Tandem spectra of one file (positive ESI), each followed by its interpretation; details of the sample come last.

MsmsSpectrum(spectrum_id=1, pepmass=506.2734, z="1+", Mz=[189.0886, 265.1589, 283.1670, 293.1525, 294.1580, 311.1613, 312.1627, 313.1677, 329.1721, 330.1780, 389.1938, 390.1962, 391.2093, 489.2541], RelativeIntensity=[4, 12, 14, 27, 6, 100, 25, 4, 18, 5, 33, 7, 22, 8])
C27H40NO8+; most likely C27H36O8 as [M+NH4]+. No structure assigned. Observed at 94 s.
Candidates for C27H36O8 [M+NH4]+, with the chance of each: CC=C(C)C(=O)OC12CC(C)C3(O)C(C=C(CO)CC4(O)C(=O)C(C)=CC43)C1C2(C)COC(C)=O 0.11; CC=C(C)C(=O)OC1C(C)C2(O)C(C=C(CO)CC3(OC(C)=O)C(=O)C(C)=CC32)C2C(C)(C)C12O 0.03; not listed 0.86
Peaks: m/z 189.0886 C12H13O2+; m/z 265.1589 C19H21O+; m/z 283.1670 C19H23O2+; m/z 311.1613 C20H23O3+; m/z 329.1721 C20H25O4+; m/z 389.1938 C22H29O6+; m/z 391.2093 C22H31O6+

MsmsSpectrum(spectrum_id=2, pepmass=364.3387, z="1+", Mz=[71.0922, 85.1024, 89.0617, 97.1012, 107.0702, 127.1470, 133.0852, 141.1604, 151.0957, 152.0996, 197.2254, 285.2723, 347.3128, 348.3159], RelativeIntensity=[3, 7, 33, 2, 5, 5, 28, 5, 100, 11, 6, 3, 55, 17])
C20H46NO4+; most likely C20H42O4 as [M+NH4]+. No structure assigned. Likely class: Organooxygen compounds. Observed at 488 s.
Candidates for C20H42O4 [M+NH4]+, with the chance of each: 2-[2-(2-tetradecoxyethoxy)ethoxy]ethanol, CCCCCCCCCCCCCCOCCOCCOCCO 0.47; not listed 0.53
Peaks: m/z 85.1024 C6H13+; m/z 107.0702 C4H11O3+; m/z 127.1470 C9H19+; m/z 151.0957 C6H15O4+; m/z 197.2254 C14H29+; m/z 347.3128 C20H43O4+ (NH3 lost)

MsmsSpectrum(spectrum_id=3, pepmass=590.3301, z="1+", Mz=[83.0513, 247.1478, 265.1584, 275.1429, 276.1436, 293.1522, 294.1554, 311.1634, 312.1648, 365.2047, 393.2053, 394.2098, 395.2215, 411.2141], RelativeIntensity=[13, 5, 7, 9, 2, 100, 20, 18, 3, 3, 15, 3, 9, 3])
C32H48NO9+; most likely C32H44O9 as [M+NH4]+. No structure assigned. Observed at 248 s.
Peaks: m/z 247.1478 C19H19+; m/z 265.1584 C19H21O+; m/z 275.1429 C20H19O+; m/z 293.1522 C20H21O2+; m/z 311.1634 C20H23O3+; m/z 395.2215 C25H31O4+

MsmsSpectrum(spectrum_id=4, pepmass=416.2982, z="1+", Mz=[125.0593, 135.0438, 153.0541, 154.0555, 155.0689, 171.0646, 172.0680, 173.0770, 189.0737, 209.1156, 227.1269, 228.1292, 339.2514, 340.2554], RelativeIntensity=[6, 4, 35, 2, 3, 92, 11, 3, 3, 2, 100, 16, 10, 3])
Composition C22H42NO6+; not identified further. Likely class: Carboxylic acids and derivatives. Observed at 512 s.
Peaks: m/z 125.0593 C7H9O2+; m/z 153.0541 C8H9O3+; m/z 171.0646 C8H11O4+; m/z 227.1269 C12H19O4+; m/z 339.2514 C20H35O4+ (C2H7NO2 lost)

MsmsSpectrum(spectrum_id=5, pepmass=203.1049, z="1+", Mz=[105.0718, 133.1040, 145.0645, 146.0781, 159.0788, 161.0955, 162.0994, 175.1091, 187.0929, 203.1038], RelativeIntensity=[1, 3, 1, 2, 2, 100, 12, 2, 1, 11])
Composition C13H15O2+; not identified further. Observed at 222 s.
Peaks: m/z 161.0955 C11H13O+ (C2H2O lost); m/z 203.1038 precursor

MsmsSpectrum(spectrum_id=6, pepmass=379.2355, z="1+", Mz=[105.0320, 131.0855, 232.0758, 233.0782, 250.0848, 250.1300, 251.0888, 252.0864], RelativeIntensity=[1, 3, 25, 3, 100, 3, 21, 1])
[M+NH4]+ of C24H27NO2: Octocrylene, CCCCC(CC)COC(=O)C(C#N)=C(c1ccccc1)c1ccccc1, or an isomer much like it. Observed at 485 s.
Candidates for C24H27NO2 [M+NH4]+, with the chance of each: Octocrylene, CCCCC(CC)COC(=O)C(C#N)=C(c1ccccc1)c1ccccc1 0.38; octan-2-yl 2-cyano-3,3-diphenylprop-2-enoate, CCCCCCC(C)OC(=O)C(C#N)=C(c1ccccc1)c1ccccc1 0.04; not listed 0.58
Peaks: m/z 250.0848 C16H12NO2+

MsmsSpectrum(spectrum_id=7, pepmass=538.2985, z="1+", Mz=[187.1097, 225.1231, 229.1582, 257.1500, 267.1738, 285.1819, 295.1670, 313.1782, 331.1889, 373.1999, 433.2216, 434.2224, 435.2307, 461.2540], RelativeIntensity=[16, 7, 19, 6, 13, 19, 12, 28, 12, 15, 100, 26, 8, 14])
C28H44NO9+; most likely C28H40O9 as [M+NH4]+. No structure assigned. Observed at 160 s.
Peaks: m/z 187.1097 C13H15O+; m/z 229.1582 C16H21O+; m/z 257.1500 C17H21O2+; m/z 267.1738 C19H23O+; m/z 285.1819 C19H25O2+; m/z 295.1670 C20H23O2+; m/z 313.1782 C20H25O3+; m/z 331.1889 C20H27O4+; m/z 373.1999 C22H29O5+; m/z 433.2216 C24H33O7+; m/z 461.2540 C26H37O7+ (C2H7NO2 lost)

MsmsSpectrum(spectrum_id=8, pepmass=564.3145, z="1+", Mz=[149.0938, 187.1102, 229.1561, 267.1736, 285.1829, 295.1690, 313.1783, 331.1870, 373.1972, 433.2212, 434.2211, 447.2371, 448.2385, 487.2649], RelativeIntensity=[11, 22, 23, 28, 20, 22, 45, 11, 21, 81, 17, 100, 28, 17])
C30H46NO9+; most likely C30H42O9 as [M+NH4]+. No structure assigned. Likely class: Prenol lipids. Observed at 237 s.
Candidates for C30H42O9 [M+NH4]+, with the chance of each: CC=C(C)C(=O)OC1C(C)=CC23OC2(CC(C)C3OC(C)=O)C(=O)C(C)C(OC(C)=O)C2C(C1OC)C2(C)C 0.15; not listed 0.85
Peaks: m/z 187.1102 C13H15O+; m/z 229.1561 C16H21O+; m/z 267.1736 C19H23O+; m/z 285.1829 C19H25O2+; m/z 295.1690 C20H23O2+; m/z 313.1783 C20H25O3+; m/z 331.1870 C20H27O4+; m/z 373.1972 C22H29O5+; m/z 433.2212 C24H33O7+; m/z 434.2211 C23H32NO7+; m/z 447.2371 C25H35O7+; m/z 487.2649 C28H39O7+ (C2H7NO2 lost)

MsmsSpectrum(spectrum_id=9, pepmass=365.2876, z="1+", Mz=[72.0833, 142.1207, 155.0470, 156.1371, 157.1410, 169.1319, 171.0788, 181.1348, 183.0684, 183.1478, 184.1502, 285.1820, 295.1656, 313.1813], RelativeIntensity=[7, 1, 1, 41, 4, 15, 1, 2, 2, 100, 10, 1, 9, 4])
Composition C20H37N4O2+; not identified further. Observed at 47 s.
Peaks: m/z 156.1371 C9H18NO+; m/z 169.1319 C9H17N2O+; m/z 183.1478 C10H19N2O+

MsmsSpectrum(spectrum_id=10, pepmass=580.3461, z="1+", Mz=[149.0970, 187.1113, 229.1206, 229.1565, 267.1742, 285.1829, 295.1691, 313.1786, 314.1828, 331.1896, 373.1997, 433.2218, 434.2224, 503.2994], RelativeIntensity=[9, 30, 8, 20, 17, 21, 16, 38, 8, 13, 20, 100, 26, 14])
C31H50NO9+; most likely C31H46O9 as [M+NH4]+. No structure assigned. Likely class: Prenol lipids. Observed at 306 s.
Peaks: m/z 149.0970 C10H13O+; m/z 187.1113 C13H15O+; m/z 229.1206 C15H17O2+; m/z 229.1565 C16H21O+; m/z 267.1742 C19H23O+; m/z 285.1829 C19H25O2+; m/z 295.1691 C20H23O2+; m/z 313.1786 C20H25O3+; m/z 331.1896 C20H27O4+; m/z 373.1997 C22H29O5+; m/z 433.2218 C24H33O7+; m/z 503.2994 C29H43O7+ (C2H7NO2 lost)

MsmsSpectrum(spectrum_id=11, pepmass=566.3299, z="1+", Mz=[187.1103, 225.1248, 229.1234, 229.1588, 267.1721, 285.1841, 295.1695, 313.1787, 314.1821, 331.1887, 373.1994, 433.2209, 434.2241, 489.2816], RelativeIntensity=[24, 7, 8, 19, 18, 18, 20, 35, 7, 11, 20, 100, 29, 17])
C30H48NO9+; most likely C30H44O9 as [M+NH4]+. No structure assigned. Likely class: Prenol lipids. Observed at 250 s.
Peaks: m/z 187.1103 C13H15O+; m/z 225.1248 C16H17O+; m/z 229.1234 C15H17O2+; m/z 229.1588 C16H21O+; m/z 267.1721 C19H23O+; m/z 285.1841 C19H25O2+; m/z 295.1695 C20H23O2+; m/z 313.1787 C20H25O3+; m/z 331.1887 C20H27O4+; m/z 373.1994 C22H29O5+; m/z 433.2209 C24H33O7+; m/z 489.2816 C28H41O7+ (C2H7NO2 lost)

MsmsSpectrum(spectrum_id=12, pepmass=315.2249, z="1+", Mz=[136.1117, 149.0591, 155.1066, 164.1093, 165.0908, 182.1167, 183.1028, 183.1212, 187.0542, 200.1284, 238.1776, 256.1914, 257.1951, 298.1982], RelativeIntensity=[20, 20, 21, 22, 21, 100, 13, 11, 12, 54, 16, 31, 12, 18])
Composition C16H31N2O4+; not identified further. Observed at 143 s.
Peaks: m/z 136.1117 C9H14N+; m/z 149.0591 C9H9O2+; m/z 155.1066 C9H15O2+; m/z 165.0908 C10H13O2+; m/z 182.1167 C10H16NO2+; m/z 183.1028 C10H15O3+; m/z 200.1284 C10H18NO3+; m/z 238.1776 C14H24NO2+ (C2H7NO2 lost); m/z 256.1914 C14H26NO3+ (C2H5NO lost); m/z 298.1982 C16H28NO4+ (NH3 lost)

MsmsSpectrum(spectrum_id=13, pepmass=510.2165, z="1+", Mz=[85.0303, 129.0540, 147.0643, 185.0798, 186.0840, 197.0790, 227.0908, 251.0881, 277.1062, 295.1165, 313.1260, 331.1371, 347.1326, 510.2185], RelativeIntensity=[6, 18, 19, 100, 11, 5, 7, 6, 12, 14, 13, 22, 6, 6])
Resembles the [M+NH4]+ spectrum of Kelampayoside A (COc1cc(OC2OC(COC3OCC(O)(CO)C3O)C(O)C(O)C2O)cc(OC)c1OC, m/z 496.2025); the precursor differs by +CH2. Formula C21H32O13, [M+NH4]+. The formula is firmer than the structure. Observed at 24 s.
Peaks: m/z 129.0540 C6H9O3+; m/z 147.0643 C6H11O4+; m/z 185.0798 C9H13O4+; m/z 197.0790 C10H13O4+; m/z 227.0908 C11H15O5+; m/z 251.0881 C13H15O5+; m/z 277.1062 C15H17O5+; m/z 313.1260 C15H21O7+; m/z 331.1371 C15H23O8+; m/z 347.1326 C15H23O9+; m/z 510.2185 precursor

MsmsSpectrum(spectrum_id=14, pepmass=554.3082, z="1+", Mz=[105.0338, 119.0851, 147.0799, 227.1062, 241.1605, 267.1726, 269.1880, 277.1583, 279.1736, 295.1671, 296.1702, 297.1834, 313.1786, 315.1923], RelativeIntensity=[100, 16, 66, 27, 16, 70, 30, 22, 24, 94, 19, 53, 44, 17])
C32H44NO7+; most likely C32H40O7 as [M+NH4]+. No structure assigned. Likely class: Prenol lipids. Observed at 332 s.
Candidates for C32H40O7 [M+NH4]+, with the chance of each: CC(=O)OC12C(OC(=O)CCCc3ccccc3)C(C)C3(O)C4C=C(C)C(=O)C4C(O)C(C)=CC3C1C2(C)C (in silico) 0.12; not listed 0.88
Peaks: m/z 105.0338 C7H5O+; m/z 119.0851 C9H11+; m/z 147.0799 C10H11O+; m/z 227.1062 C15H15O2+; m/z 241.1605 C17H21O+; m/z 267.1726 C19H23O+; m/z 269.1880 C19H25O+; m/z 277.1583 C20H21O+; m/z 279.1736 C20H23O+; m/z 295.1671 C20H23O2+; m/z 297.1834 C20H25O2+; m/z 313.1786 C20H25O3+; m/z 315.1923 C20H27O3+

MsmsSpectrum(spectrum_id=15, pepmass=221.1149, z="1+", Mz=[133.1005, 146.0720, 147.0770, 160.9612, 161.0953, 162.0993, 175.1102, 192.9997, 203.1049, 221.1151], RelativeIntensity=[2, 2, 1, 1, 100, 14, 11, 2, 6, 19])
Composition C13H17O3+; not identified further. Observed at 219 s.
Peaks: m/z 161.0953 C11H13O+ (C2H4O2 lost); m/z 175.1102 C12H15O+ (CH2O2 lost); m/z 203.1049 C13H15O2+ (H2O lost); m/z 221.1151 precursor

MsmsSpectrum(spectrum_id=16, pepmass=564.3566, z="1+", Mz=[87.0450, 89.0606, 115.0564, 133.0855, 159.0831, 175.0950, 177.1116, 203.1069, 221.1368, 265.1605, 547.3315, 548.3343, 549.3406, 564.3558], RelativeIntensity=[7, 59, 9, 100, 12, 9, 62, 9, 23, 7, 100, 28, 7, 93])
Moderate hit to dodecaethylene glycol, OCCOCCOCCOCCOCCOCCOCCOCCOCCOCCOCCOCCO; C24H50O13 as [M+NH4]+. The formula is firmer than the structure. Observed at 29 s.
Peaks: m/z 87.0450 C4H7O2+; m/z 89.0606 C4H9O2+; m/z 133.0855 C6H13O3+; m/z 175.0950 C8H15O4+; m/z 177.1116 C8H17O4+; m/z 221.1368 C10H21O5+; m/z 265.1605 C19H21O+; m/z 547.3315 C24H51O13+ (NH3 lost); m/z 564.3558 precursor

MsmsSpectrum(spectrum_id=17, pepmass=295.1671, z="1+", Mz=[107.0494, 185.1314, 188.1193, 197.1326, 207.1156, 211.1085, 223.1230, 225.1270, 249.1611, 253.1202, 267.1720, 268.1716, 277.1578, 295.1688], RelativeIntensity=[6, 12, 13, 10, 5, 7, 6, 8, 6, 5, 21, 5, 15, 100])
Composition C20H23O2+; not identified further. May be an in-source fragment. Observed at 150 s.
Peaks: m/z 107.0494 C7H7O+; m/z 185.1314 C14H17+; m/z 197.1326 C15H17+ (C5H6O2 lost); m/z 207.1156 C16H15+ (C4H8O2 lost); m/z 225.1270 C16H17O+ (C4H6O lost); m/z 249.1611 C19H21+ (CH2O2 lost); m/z 253.1202 C17H17O2+ (C3H6 lost); m/z 267.1720 C19H23O+ (CO lost); m/z 277.1578 C20H21O+ (H2O lost); m/z 295.1688 precursor

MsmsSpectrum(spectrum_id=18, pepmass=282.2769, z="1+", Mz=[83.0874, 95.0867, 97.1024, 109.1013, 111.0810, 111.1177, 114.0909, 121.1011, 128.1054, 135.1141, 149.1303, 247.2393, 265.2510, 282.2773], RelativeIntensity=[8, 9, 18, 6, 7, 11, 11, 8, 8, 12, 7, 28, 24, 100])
Composition C18H36NO+; not identified further. Observed at 450 s.
Peaks: m/z 95.0867 C7H11+; m/z 97.1024 C7H13+; m/z 109.1013 C8H13+; m/z 111.0810 C7H11O+; m/z 111.1177 C8H15+; m/z 114.0909 C6H12NO+; m/z 121.1011 C9H13+; m/z 128.1054 C7H14NO+; m/z 149.1303 C11H17+; m/z 247.2393 C18H31+ (H2O + NH3 lost); m/z 265.2510 C18H33O+ (NH3 lost); m/z 282.2773 precursor

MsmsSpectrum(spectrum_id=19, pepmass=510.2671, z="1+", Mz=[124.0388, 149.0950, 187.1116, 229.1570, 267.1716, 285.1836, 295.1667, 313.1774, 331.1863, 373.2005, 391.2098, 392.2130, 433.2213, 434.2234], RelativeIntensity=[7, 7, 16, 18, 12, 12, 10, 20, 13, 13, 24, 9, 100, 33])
C26H40NO9+; most likely C26H36O9 as [M+NH4]+. No structure assigned. Observed at 96 s.
Peaks: m/z 149.0950 C10H13O+; m/z 187.1116 C13H15O+; m/z 229.1570 C16H21O+; m/z 267.1716 C19H23O+; m/z 285.1836 C19H25O2+; m/z 313.1774 C20H25O3+; m/z 331.1863 C20H27O4+; m/z 373.2005 C22H29O5+; m/z 391.2098 C22H31O6+; m/z 433.2213 C24H33O7+ (C2H7NO2 lost)

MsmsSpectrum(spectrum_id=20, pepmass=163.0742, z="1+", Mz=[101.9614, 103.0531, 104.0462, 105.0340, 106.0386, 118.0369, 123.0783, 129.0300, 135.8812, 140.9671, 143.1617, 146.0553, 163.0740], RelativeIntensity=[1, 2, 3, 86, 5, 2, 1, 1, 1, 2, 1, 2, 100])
Composition C10H11O2+; not identified further. May be an in-source fragment. Observed at 224 s.
Peaks: m/z 105.0340 C7H5O+ (C3H6O lost); m/z 163.0740 precursor

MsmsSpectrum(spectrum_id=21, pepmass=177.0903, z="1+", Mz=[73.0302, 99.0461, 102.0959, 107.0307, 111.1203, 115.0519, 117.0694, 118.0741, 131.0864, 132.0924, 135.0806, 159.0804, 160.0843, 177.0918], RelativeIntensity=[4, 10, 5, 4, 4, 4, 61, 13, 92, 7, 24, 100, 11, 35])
C11H13O2+; most likely C11H12O2 as [M+H]+. No structure assigned. Observed at 61 s.
Peaks: m/z 117.0694 C9H9+ (C2H4O2 lost); m/z 131.0864 C10H11+ (CH2O2 lost); m/z 135.0806 C9H11O+ (C2H2O lost); m/z 159.0804 C11H11O+ (H2O lost); m/z 177.0918 precursor

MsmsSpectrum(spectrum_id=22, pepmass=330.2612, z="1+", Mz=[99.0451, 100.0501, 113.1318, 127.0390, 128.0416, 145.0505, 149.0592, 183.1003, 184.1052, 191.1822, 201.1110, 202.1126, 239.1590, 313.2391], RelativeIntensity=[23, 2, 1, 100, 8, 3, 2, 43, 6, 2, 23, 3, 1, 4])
C18H36NO4+; most likely C18H32O4 as [M+NH4]+. No structure assigned. Observed at 510 s.
Peaks: m/z 99.0451 C5H7O2+; m/z 127.0390 C6H7O3+; m/z 201.1110 C10H17O4+; m/z 313.2391 C18H33O4+ (NH3 lost)

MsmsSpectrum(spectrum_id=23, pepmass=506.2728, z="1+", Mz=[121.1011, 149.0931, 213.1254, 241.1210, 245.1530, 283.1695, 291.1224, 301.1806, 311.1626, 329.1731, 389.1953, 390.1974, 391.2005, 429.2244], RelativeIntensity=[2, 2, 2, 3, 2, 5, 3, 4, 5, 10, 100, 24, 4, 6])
C27H40NO8+; most likely C27H36O8 as [M+NH4]+. No structure assigned. Observed at 139 s.
Peaks: m/z 283.1695 C19H23O2+; m/z 311.1626 C20H23O3+; m/z 329.1731 C20H25O4+; m/z 389.1953 C22H29O6+; m/z 429.2244 C25H33O6+ (C2H7NO2 lost)

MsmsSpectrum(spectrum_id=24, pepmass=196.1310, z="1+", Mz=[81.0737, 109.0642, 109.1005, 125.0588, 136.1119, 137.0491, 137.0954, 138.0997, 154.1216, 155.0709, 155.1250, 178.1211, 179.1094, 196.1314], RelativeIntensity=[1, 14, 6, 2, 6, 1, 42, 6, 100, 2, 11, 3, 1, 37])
Composition C11H18NO2+; not identified further. Observed at 37 s.
Peaks: m/z 109.0642 C7H9O+ (C4H9NO lost); m/z 109.1005 C8H13+ (C3H5NO2 lost); m/z 136.1119 C9H14N+ (C2H4O2 lost); m/z 137.0954 C9H13O+ (C2H5NO lost); m/z 154.1216 C9H16NO+ (C2H2O lost); m/z 196.1314 precursor

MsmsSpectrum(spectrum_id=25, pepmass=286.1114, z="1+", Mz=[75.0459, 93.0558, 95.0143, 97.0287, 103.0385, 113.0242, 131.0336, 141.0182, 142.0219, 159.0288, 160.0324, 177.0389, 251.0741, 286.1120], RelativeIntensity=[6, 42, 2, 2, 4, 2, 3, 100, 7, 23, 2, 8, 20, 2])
C9H20NO9+; most likely C9H16O9 as [M+NH4]+. No structure assigned. Observed at 23 s.
Peaks: m/z 93.0558 C3H9O3+; m/z 141.0182 C6H5O4+; m/z 159.0288 C6H7O5+; m/z 177.0389 C6H9O6+; m/z 251.0741 C9H15O8+ (H2O + NH3 lost); m/z 286.1120 precursor

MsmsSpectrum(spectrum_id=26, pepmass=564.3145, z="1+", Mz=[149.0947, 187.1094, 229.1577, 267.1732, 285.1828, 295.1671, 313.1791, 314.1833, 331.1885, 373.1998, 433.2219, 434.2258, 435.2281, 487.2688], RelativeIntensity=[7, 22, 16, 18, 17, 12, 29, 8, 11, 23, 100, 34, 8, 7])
C30H46NO9+; most likely C30H42O9 as [M+NH4]+. No structure assigned. Likely class: Prenol lipids. Observed at 212 s.
Candidates for C30H42O9 [M+NH4]+, with the chance of each: CC=C(C)C(=O)OC1C(C)=CC23OC2(CC(C)C3OC(C)=O)C(=O)C(C)C(OC(C)=O)C2C(C1OC)C2(C)C 0.15; not listed 0.85
Peaks: m/z 149.0947 C10H13O+; m/z 187.1094 C13H15O+; m/z 229.1577 C16H21O+; m/z 267.1732 C19H23O+; m/z 285.1828 C19H25O2+; m/z 295.1671 C20H23O2+; m/z 313.1791 C20H25O3+; m/z 331.1885 C20H27O4+; m/z 373.1998 C22H29O5+; m/z 433.2219 C24H33O7+; m/z 487.2688 C28H39O7+ (C2H7NO2 lost)

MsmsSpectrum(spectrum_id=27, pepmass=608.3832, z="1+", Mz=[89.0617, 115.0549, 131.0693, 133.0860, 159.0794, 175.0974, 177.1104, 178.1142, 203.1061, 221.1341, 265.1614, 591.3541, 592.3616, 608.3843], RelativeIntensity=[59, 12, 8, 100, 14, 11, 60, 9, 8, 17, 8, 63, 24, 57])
[M+NH4]+ of C26H54O14. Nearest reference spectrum HO-PEG13-OH, C(COCCO)OCCOCCOCCOCCOCCOCCOCCOCCOCCOCCOCCO; the fit is partial, so an isomer is as likely. Observed at 30 s.
Peaks: m/z 133.0860 C6H13O3+; m/z 177.1104 C8H17O4+; m/z 221.1341 C17H17+; m/z 591.3541 C26H55O14+ (NH3 lost); m/z 608.3843 precursor

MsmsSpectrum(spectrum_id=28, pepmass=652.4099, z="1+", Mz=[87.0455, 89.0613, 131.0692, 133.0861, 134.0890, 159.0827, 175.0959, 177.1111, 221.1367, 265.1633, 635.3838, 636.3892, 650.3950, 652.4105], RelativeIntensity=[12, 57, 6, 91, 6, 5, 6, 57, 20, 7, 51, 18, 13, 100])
Level 3: C28H58O15 | [M+NH4]+ | HO-PEG14-OH or isomer | OCCOCCOCCOCCOCCOCCOCCOCCOCCOCCOCCOCCOCCOCCO. Observed at 35 s.
Peaks: m/z 87.0455 C4H7O2+; m/z 89.0613 C4H9O2+; m/z 131.0692 C6H11O3+; m/z 133.0861 C6H13O3+; m/z 175.0959 C8H15O4+; m/z 177.1111 C8H17O4+; m/z 221.1367 C10H21O5+; m/z 652.4105 precursor

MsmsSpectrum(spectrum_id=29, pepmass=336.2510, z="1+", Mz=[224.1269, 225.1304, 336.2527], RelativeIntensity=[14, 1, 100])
Composition C20H34NO3+; not identified further. Observed at 448 s.
Peaks: m/z 224.1269 C12H18NO3+; m/z 336.2527 precursor

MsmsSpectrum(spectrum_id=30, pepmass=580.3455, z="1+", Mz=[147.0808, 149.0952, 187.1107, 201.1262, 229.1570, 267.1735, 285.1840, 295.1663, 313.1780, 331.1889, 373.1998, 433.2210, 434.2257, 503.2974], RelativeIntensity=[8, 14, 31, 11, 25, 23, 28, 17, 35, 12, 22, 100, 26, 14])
C31H50NO9+; most likely C31H46O9 as [M+NH4]+. No structure assigned. Likely class: Prenol lipids. Observed at 329 s.
Peaks: m/z 147.0808 C10H11O+; m/z 149.0952 C10H13O+; m/z 187.1107 C13H15O+; m/z 201.1262 C14H17O+; m/z 229.1570 C16H21O+; m/z 267.1735 C19H23O+; m/z 285.1840 C19H25O2+; m/z 295.1663 C20H23O2+; m/z 313.1780 C20H25O3+; m/z 331.1889 C20H27O4+; m/z 373.1998 C22H29O5+; m/z 433.2210 C24H33O7+; m/z 503.2974 C29H43O7+ (C2H7NO2 lost)

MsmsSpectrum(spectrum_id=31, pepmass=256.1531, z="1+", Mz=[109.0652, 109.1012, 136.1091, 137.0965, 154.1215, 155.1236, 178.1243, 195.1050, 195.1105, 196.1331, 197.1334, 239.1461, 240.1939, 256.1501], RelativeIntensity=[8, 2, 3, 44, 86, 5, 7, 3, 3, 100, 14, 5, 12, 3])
Composition C13H22NO4+; not identified further. Observed at 43 s.
Peaks: m/z 109.0652 C7H9O+; m/z 137.0965 C9H13O+; m/z 154.1215 C9H16NO+; m/z 178.1243 C11H16NO+ (C2H6O3 lost); m/z 196.1331 C11H18NO2+ (C2H4O2 lost)

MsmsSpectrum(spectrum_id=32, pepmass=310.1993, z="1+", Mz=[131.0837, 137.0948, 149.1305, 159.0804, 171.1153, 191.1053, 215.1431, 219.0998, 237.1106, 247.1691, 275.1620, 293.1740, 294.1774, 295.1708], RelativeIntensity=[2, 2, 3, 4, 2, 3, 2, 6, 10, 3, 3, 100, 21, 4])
C17H28NO4+; most likely C17H24O4 as [M+NH4]+. No structure assigned. Observed at 216 s.
Peaks: m/z 237.1106 C13H17O4+ (C4H11N lost); m/z 293.1740 C17H25O4+ (NH3 lost)

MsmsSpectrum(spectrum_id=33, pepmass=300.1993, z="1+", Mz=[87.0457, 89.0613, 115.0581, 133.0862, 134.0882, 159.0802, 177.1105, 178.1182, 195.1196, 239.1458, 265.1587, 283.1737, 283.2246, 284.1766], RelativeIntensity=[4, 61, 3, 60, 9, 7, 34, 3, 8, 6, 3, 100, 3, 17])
Hexaethylene glycol, OCCOCCOCCOCCOCCOCCO; C12H26O7, [M+NH4]+. No standard was run. Likely class: Organooxygen compounds. Observed at 30 s.
Candidates for C12H26O7 [M+NH4]+, with the chance of each: Hexaethylene glycol, OCCOCCOCCOCCOCCOCCO 0.92; not listed 0.08
Peaks: m/z 87.0457 C4H7O2+; m/z 89.0613 C4H9O2+ (*CCOCCO); m/z 133.0862 C6H13O3+ (*CCOCCOCCO); m/z 159.0802 C11H11O+; m/z 239.1458 C10H23O6+ (*OCCOCCOCCOCCOCCO); m/z 283.1737 C12H27O7+ (NH3 lost)

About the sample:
Source given for the study: eudicotyledons
Mass spectrometer: Maxis II q-TOF
Preparation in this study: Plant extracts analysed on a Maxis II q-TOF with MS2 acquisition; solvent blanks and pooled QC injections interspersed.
Material: main branch
Dataset: Various plant parts
